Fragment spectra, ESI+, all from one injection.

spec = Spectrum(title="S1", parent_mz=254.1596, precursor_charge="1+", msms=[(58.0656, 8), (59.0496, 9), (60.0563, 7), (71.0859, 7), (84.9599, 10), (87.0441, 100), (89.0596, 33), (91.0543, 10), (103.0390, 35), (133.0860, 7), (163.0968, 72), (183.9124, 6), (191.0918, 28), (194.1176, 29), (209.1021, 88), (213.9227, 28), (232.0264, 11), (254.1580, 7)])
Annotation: Peaks explained: 209.1021 C8H17O6+, 191.0918 C8H15O5+, 163.0968 C7H15O4+, 103.0390 C4H7O3+, 89.0596 C4H9O2+, 87.0441 C4H7O2+. Likely formula C10H20O6 ([M+NH4]+, ion C10H24NO6+). Observed at 37 s.

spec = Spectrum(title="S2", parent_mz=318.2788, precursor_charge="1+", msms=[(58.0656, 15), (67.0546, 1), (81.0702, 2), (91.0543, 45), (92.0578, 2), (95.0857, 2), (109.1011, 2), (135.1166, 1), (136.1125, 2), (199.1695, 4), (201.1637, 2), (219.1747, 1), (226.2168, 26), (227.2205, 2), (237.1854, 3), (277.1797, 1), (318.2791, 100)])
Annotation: Fragment formulas: 226.2168 C14H28NO+, 95.0857 C7H11+, 91.0543 C7H7+, 58.0656 C3H8N+. Likely formula C21H36NO ([M]+, ion C21H36NO+). Class: Benzene and substituted derivatives. Observed at 192 s.
Structure candidates for C21H36NO [M]+, most likely first: CC(=O)CCCCCCCCCC[N+](C)(C)Cc1ccccc1 (in silico) 23% | something else 77%

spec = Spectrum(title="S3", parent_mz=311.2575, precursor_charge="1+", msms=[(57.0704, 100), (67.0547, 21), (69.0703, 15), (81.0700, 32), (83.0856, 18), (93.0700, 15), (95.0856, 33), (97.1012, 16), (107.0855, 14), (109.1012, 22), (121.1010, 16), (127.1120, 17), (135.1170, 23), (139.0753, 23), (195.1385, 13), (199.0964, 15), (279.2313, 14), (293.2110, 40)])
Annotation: The ion is C19H35O3+. Observed at 254 s.

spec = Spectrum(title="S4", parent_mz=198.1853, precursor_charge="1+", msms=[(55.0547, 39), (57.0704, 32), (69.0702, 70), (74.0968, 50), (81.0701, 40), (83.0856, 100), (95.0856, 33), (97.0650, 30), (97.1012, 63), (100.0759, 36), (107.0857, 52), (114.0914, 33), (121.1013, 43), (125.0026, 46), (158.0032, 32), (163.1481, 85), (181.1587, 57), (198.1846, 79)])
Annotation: The ion is C12H24NO+. Observed at 170 s.

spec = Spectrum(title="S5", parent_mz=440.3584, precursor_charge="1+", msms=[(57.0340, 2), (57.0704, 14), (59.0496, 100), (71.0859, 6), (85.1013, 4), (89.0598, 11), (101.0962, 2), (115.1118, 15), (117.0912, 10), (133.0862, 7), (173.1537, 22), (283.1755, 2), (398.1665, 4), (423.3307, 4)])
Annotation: Likely formula C22H46O7 ([M+NH4]+, ion C22H50NO7+). Observed at 252 s.
Structure candidates for C22H46O7 [M+NH4]+, most likely first: CCCCOCC(C)OCC(C)OCC(C)OCC(C)OCC(C)OCC(C)O 22% | CCCCOC(C)COC(C)COC(C)COC(C)COC(C)COC(C)CO 12% | something else 66%

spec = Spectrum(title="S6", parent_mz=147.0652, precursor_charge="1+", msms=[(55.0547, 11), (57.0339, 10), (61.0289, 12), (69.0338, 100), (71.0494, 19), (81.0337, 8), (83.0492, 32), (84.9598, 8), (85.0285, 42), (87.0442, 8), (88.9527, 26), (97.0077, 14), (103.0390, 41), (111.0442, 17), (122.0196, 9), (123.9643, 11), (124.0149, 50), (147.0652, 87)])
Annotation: The ion is C6H11O4+. Observed at 13 s.
Structure candidates, most likely first: Isosorbide, OC1COC2C(O)COC12 as [M+H]+ 21% | 1,5-anhydro-glucitol, OCC1OCC(O)C(O)C1O as [M+H-H2O]+ 8% | Arabino-2-deoxyhexose, OCC1OC(O)CC(O)C1O as [M+H-H2O]+ 7% | 2-[(1R)-1,2-dihydroxyethyl]oxolane-3,4-diol, OCC(O)C1OCC(O)C1O as [M+H-H2O]+ 5% | 5-[(1R)-1,2-dihydroxyethyl]oxolane-2,4-diol, OCC(O)C1OC(O)CC1O as [M+H-H2O]+ 3% | something else 56%

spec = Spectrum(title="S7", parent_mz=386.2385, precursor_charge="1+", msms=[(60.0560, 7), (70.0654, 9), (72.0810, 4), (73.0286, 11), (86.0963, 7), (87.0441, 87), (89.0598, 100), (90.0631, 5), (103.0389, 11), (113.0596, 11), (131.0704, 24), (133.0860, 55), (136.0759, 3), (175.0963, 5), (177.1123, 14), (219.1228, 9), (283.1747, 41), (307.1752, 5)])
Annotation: Likely formula C16H32O9 ([M+NH4]+, ion C16H36NO9+). Observed at 117 s.
Structure candidates for C16H32O9 [M+NH4]+, most likely first: COC(=O)CCOCCOCCOCCOCCOCCOCCO 13% | something else 87%

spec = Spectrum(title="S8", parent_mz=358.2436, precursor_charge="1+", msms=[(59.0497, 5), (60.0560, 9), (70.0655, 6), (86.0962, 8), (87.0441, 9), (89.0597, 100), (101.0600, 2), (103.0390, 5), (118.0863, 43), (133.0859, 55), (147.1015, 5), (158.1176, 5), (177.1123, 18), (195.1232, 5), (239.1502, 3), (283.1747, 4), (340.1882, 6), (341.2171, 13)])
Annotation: Main product ions: 341.2171 C15H33O8+, 177.1123 C8H17O4+, 133.0859 C6H13O3+, 89.0597 C4H9O2+. The ion is C15H36NO8+. Observed at 112 s.

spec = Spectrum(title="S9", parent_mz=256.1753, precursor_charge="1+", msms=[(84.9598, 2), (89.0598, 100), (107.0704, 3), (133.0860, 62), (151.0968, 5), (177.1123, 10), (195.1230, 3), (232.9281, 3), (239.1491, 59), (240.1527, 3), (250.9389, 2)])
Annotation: Fragment formulas: 177.1123 C8H17O4+, 133.0860 C6H13O3+, 89.0598 C4H9O2+. [M+NH4]+ of C10H22O6. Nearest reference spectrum pentaethylene glycol, O(CCO)CCOCCOCCOCCO; the fit is partial, so an isomer is as likely. Observed at 53 s.

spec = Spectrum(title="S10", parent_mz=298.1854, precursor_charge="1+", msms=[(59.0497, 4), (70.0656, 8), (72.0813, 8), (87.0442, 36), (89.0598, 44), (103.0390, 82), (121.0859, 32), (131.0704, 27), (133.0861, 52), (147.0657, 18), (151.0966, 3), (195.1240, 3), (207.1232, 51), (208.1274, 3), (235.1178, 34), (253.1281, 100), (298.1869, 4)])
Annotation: Main product ions: 253.1281 C10H21O7+, 207.1232 C9H19O5+, 133.0861 C6H13O3+, 103.0390 C4H7O3+, 89.0598 C4H9O2+, 87.0442 C4H7O2+. Likely formula C12H24O7 ([M+NH4]+, ion C12H28NO7+). Observed at 53 s.
Structure candidates for C12H24O7 [M+NH4]+, most likely first: CCOC(=O)COCCOCCOCCOCCO 48% | something else 52%

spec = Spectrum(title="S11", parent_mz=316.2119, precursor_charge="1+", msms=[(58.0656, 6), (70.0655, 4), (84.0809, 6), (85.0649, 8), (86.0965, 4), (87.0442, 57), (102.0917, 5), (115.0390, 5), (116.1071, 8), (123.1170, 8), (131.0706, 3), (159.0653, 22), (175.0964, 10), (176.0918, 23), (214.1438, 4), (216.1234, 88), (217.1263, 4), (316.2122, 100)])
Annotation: Likely formula C16H29NO5 ([M+H]+, ion C16H30NO5+). Observed at 76 s.
Structure candidates for C16H29NO5 [M+H]+, most likely first: COC(=O)CCC(=O)OCCN1C(C)(C)CC(O)CC1(C)C 49% | C=C(CC(=O)OC)OOCCN1C(C)(C)CC(O)CC1(C)C 6% | COC(=O)CCC(=O)OCCN1C(C)(C)CCC(O)C1(C)C 3% | something else 42%

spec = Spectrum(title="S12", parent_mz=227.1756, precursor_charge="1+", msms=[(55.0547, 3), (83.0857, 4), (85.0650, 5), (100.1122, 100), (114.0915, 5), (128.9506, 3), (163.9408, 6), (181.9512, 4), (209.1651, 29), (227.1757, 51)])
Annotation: Peaks explained: 209.1651 C12H21N2O+, 100.1122 C6H14N+. The ion is C12H23N2O2+. Observed at 71 s.

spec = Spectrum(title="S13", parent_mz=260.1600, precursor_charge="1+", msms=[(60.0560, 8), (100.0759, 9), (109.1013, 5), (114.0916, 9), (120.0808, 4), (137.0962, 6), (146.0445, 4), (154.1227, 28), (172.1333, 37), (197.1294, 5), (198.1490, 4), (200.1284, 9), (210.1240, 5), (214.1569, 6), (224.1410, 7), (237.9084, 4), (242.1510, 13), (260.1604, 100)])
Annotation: Tentative composition C11H22N3O4+. Observed at 106 s.

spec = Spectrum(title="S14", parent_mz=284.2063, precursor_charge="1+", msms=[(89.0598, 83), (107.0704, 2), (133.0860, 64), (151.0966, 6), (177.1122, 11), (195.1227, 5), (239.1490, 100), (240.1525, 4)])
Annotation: Likely formula C12H26O6 ([M+NH4]+, ion C12H30NO6+). Class: Organooxygen compounds. Observed at 51 s.
Structure candidates for C12H26O6 [M+NH4]+, most likely first: 3,6,9,12,15-Pentaoxaheptadecan-1-ol, CCOCCOCCOCCOCCOCCO 54% | something else 46%

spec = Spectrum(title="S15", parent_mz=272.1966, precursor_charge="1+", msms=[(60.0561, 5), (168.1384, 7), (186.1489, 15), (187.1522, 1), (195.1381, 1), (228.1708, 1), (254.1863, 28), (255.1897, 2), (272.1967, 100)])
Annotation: Fragment formulas: 254.1863 C13H24N3O2+, 186.1489 C10H20NO2+. C13H26N3O3+ fits the precursor and fragments; [M+H]+ of C13H25N3O3. Structure not assigned. Observed at 135 s.

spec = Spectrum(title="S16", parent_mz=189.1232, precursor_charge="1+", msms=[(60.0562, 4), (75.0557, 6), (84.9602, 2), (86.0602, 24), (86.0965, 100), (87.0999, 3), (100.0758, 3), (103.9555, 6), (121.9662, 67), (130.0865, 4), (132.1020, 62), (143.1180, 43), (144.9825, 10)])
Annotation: Likely formula C8H16N2O3 ([M+H]+, ion C8H17N2O3+). Observed at 35 s.
Structure candidates for C8H16N2O3 [M+H]+, most likely first: Gly-Leu, CC(C)CC(NC(=O)CN)C(=O)O 21% | Gly-Ile, CCC(C)C(NC(=O)CN)C(=O)O 16% | something else 63%

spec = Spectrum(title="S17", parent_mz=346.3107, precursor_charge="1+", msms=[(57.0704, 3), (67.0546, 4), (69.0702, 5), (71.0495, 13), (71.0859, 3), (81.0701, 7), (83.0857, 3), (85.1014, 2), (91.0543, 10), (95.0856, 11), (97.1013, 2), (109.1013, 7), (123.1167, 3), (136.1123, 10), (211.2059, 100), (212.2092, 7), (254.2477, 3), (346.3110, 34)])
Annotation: Fragments: 211.2059 C14H27O+, 95.0856 C7H11+, 71.0495 C4H7O+. Likely formula C23H40NO ([M]+, ion C23H40NO+). Observed at 253 s.
Structure candidates for C23H40NO [M]+, most likely first: CCCCCCCCCCC(=O)CCC[N+](C)(C)Cc1ccccc1 (in silico) 17% | something else 83%

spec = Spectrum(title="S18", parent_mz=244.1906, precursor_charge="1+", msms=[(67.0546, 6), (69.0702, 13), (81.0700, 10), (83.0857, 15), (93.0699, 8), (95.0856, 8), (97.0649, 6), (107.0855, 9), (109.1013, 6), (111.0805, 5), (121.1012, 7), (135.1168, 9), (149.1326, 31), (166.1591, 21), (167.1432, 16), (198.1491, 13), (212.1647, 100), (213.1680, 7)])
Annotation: Likely formula C13H25NO3 ([M+H]+, ion C13H26NO3+). Observed at 199 s.

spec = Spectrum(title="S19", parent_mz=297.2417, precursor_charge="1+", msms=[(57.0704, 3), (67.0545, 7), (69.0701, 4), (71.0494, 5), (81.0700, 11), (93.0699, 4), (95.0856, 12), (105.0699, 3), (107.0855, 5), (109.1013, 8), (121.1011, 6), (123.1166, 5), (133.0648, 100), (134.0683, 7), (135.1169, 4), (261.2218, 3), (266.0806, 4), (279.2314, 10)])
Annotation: The ion is C18H33O3+. Observed at 223 s.

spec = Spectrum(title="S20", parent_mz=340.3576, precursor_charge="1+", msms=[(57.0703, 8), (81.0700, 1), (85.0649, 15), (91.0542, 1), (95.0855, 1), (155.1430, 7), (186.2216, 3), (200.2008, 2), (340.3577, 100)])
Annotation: Likely formula C22H46NO ([M]+, ion C22H46NO+). Observed at 255 s.

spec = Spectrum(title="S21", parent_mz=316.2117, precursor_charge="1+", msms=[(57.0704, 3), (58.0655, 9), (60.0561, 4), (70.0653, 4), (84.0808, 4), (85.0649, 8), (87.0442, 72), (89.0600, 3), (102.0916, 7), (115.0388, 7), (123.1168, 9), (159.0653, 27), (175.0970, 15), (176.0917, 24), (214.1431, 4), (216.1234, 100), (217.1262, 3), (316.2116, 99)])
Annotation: Likely formula C16H29NO5 ([M+H]+, ion C16H30NO5+). Observed at 65 s.
Structure candidates for C16H29NO5 [M+H]+, most likely first: COC(=O)CCC(=O)OCCN1C(C)(C)CC(O)CC1(C)C 49% | C=C(CC(=O)OC)OOCCN1C(C)(C)CC(O)CC1(C)C 6% | COC(=O)CCC(=O)OCCN1C(C)(C)CCC(O)C1(C)C 3% | something else 42%

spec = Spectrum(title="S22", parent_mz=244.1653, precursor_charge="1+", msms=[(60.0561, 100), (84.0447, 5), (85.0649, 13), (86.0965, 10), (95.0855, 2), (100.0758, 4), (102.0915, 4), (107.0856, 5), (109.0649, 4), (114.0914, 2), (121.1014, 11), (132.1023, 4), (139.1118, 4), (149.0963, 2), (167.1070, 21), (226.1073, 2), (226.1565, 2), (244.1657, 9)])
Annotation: Tentative composition C11H22N3O3+. Observed at 38 s.

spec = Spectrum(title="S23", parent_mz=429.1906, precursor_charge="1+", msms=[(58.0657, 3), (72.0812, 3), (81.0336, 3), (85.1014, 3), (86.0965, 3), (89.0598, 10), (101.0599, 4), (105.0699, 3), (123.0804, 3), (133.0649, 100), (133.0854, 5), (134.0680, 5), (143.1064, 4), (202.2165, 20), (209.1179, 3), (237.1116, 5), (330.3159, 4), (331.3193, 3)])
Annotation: The ion is C24H29O7+. This ion alone may not settle the call. Observed at 196 s.

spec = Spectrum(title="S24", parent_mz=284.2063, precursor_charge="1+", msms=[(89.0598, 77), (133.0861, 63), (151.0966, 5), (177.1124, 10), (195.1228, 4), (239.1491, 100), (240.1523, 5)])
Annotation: Assigned ions: 239.1491 C10H23O6+, 151.0966 C6H15O4+, 133.0861 C6H13O3+, 89.0598 C4H9O2+. Likely formula C12H26O6 ([M+NH4]+, ion C12H30NO6+). Observed at 61 s.
Structure candidates for C12H26O6 [M+NH4]+, most likely first: 3,6,9,12,15-Pentaoxaheptadecan-1-ol, CCOCCOCCOCCOCCOCCO 54% | something else 46%

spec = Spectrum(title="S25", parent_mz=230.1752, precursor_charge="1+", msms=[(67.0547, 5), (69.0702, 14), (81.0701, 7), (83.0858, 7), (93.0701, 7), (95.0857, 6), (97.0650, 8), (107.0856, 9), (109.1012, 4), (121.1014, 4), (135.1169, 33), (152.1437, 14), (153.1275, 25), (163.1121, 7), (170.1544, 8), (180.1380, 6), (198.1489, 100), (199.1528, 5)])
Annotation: Likely formula C12H23NO3 ([M+H]+, ion C12H24NO3+). Class: Fatty Acyls. Observed at 183 s.

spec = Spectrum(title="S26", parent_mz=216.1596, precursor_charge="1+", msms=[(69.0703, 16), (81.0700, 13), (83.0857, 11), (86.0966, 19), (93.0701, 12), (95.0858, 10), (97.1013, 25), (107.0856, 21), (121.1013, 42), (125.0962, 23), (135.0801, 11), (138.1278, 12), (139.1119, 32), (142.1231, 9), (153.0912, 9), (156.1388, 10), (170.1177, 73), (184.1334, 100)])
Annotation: Likely formula C11H21NO3 ([M+H]+, ion C11H22NO3+). Observed at 165 s.

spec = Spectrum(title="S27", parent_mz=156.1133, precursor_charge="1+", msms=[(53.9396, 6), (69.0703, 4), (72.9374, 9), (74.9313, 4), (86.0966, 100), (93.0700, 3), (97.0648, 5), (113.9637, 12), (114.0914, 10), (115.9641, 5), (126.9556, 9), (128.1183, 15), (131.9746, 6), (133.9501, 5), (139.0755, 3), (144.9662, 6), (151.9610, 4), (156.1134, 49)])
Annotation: Likely formula C7H13N3O ([M+H]+, ion C7H14N3O+). Observed at 65 s.

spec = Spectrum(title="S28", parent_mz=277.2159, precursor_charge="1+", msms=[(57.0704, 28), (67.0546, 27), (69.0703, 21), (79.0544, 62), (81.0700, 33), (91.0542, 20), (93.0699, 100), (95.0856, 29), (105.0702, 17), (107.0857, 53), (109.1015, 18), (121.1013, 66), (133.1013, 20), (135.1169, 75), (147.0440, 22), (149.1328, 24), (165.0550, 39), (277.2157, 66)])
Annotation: Main product ions: 135.1169 C10H15+, 121.1013 C9H13+, 93.0699 C7H9+. The ion is C18H29O2+. Possibly formed in the source. Observed at 251 s.

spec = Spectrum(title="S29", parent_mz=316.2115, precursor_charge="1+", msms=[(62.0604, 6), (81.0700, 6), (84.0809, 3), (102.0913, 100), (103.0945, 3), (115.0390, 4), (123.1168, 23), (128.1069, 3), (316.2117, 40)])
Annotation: Likely formula C16H29NO5 ([M+H]+, ion C16H30NO5+). Observed at 99 s.
Structure candidates for C16H29NO5 [M+H]+, most likely first: COC(=O)CCC(=O)OCCN1C(C)(C)CC(O)CC1(C)C 11% | CC1(C)CC(OC(=O)CCCC(=O)O)CC(C)(C)N1CCO (in silico) 3% | COC(=O)CCC(=O)OC1CC(C)(C)N(CCO)C(C)(C)C1 (in silico) 3% | something else 83%

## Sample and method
Source given for the study: environmental samples
Mass spectrometer: Q Exactive
Preparation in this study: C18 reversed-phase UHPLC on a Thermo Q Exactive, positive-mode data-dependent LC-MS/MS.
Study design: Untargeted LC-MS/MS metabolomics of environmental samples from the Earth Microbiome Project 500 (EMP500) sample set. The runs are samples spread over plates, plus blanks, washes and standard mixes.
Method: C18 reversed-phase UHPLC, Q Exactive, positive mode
Title: EMP 500 Metabolomics
